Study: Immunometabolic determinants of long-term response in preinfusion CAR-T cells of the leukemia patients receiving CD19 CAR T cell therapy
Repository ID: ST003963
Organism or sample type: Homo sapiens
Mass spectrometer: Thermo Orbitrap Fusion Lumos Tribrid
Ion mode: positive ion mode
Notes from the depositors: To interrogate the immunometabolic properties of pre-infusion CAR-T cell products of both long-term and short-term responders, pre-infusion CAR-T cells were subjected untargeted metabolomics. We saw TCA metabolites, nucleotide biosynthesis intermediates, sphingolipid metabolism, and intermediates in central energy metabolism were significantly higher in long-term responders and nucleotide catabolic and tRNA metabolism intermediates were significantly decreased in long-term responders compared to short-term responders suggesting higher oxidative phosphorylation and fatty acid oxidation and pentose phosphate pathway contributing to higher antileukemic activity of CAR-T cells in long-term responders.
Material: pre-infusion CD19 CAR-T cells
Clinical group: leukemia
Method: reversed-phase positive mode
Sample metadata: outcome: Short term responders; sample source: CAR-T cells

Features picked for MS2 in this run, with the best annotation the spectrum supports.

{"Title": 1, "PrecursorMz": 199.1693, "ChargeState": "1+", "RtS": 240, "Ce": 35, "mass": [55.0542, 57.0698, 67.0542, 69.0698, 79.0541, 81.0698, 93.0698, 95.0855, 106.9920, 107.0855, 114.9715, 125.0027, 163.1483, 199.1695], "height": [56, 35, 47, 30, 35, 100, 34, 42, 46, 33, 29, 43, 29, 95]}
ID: Ion formula C12H23O2+; adduct and structure open. Confidence 1.00.

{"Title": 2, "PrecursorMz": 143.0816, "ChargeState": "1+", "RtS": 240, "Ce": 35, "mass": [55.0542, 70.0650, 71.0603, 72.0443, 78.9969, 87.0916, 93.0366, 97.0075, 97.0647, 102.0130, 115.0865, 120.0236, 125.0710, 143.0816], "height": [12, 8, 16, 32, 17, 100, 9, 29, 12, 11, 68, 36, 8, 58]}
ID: Ion formula C6H11N2O2+; adduct and structure open. Confidence 0.98.
Structure candidates for C6H10N2O2 [M+H]+, most likely first: piperazine-1,4-dicarbaldehyde, O=CN1CCN(C=O)CC1 0.17; 2-methyl-3-oxopiperazine-1-carbaldehyde, CC1C(=O)NCCN1C=O 0.09; Cyclo(-Ala-Ala), CC1NC(=O)C(C)NC1=O 0.04; other 0.70

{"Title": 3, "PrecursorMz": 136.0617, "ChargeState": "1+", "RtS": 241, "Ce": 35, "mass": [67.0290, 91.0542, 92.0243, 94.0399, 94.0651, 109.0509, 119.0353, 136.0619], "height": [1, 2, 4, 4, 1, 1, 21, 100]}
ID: Putatively Adenine (C5H5N5, [M+H]+): Nc1ncnc2[nH]cnc12

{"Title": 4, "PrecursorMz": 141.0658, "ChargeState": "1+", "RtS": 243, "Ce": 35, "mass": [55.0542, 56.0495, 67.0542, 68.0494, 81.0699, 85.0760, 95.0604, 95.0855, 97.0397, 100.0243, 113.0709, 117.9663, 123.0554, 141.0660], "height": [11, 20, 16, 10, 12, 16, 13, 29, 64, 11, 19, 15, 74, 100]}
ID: Ion formula C6H9N2O2+; adduct and structure open. Confidence 0.95.

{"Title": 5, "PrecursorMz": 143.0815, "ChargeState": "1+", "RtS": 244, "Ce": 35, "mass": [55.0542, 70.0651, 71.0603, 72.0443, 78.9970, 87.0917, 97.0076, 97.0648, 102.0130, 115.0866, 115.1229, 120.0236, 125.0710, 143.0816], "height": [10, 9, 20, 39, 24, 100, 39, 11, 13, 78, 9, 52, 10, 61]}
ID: Ion formula C6H11N2O2+; adduct and structure open. Confidence 0.98.
Structure candidates for C6H10N2O2 [M+H]+, most likely first: piperazine-1,4-dicarbaldehyde, O=CN1CCN(C=O)CC1 0.17; 2-methyl-3-oxopiperazine-1-carbaldehyde, CC1C(=O)NCCN1C=O 0.09; Cyclo(-Ala-Ala), CC1NC(=O)C(C)NC1=O 0.04; other 0.70

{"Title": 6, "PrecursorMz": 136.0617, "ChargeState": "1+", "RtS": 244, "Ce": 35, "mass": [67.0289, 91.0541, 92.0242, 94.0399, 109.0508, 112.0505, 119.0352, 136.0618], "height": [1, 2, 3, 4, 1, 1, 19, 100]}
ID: Adenine, C5H5N5, [M+H]+, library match (level 2). SMILES n1cnc2[nH]cnc2c1N

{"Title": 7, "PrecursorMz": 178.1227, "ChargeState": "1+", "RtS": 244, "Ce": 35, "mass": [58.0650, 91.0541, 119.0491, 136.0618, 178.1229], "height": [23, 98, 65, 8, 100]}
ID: Ion formula C11H16NO+; adduct and structure open. Confidence 1.00.
Structure candidates for C11H16NO [M]+, most likely first: (3-formylphenyl)methyl-trimethylazanium, C[N+](C)(C)Cc1cccc(C=O)c1 0.34; (2-formylphenyl)methyl-trimethylazanium, C[N+](C)(C)Cc1ccccc1C=O 0.27; trimethyl(phenacyl)azanium, C[N+](C)(C)CC(=O)c1ccccc1 0.16; (4-formylphenyl)methyl-trimethylazanium, C[N+](C)(C)Cc1ccc(C=O)cc1 0.04; other 0.19

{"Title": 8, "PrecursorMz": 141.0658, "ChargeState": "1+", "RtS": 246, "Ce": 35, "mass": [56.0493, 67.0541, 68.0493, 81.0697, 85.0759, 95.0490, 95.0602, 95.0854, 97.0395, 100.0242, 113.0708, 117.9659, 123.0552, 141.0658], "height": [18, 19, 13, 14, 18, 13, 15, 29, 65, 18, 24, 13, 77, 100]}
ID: Ion formula C6H9N2O2+; adduct and structure open. Confidence 0.95.

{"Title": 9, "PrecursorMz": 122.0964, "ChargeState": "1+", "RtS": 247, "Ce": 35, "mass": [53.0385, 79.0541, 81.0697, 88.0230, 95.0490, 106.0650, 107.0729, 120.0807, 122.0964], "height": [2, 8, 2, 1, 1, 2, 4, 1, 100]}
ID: Likely formula C8H11N ([M+H]+, ion C8H12N+). Likely class: Pyridines and derivatives. Confidence 0.98.
Structure candidates for C8H11N [M+H]+, most likely first: 2,4,6-Trimethylpyridine, Cc1cc(C)nc(C)c1 0.39; 2,3,6-trimethylpyridine, Cc1ccc(C)c(C)n1 0.06; other 0.55

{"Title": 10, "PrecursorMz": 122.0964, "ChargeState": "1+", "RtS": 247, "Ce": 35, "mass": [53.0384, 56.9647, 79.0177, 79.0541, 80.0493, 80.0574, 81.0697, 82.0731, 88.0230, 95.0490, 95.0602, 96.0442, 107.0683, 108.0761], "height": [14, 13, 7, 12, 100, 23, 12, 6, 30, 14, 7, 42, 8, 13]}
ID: Ion formula C8H12N+; adduct and structure open. Confidence 0.97.

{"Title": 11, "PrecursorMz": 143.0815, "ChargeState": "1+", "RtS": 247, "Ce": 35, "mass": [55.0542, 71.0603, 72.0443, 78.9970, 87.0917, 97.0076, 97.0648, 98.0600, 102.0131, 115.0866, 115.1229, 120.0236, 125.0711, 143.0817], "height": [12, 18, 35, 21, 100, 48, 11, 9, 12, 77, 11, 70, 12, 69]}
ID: Ion formula C6H11N2O2+; adduct and structure open. Confidence 0.98.
Structure candidates for C6H10N2O2 [M+H]+, most likely first: piperazine-1,4-dicarbaldehyde, O=CN1CCN(C=O)CC1 0.17; 2-methyl-3-oxopiperazine-1-carbaldehyde, CC1C(=O)NCCN1C=O 0.09; Cyclo(-Ala-Ala), CC1NC(=O)C(C)NC1=O 0.04; other 0.70

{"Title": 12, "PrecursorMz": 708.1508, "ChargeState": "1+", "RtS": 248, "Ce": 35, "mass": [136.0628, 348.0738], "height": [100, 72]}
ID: Not annotated.
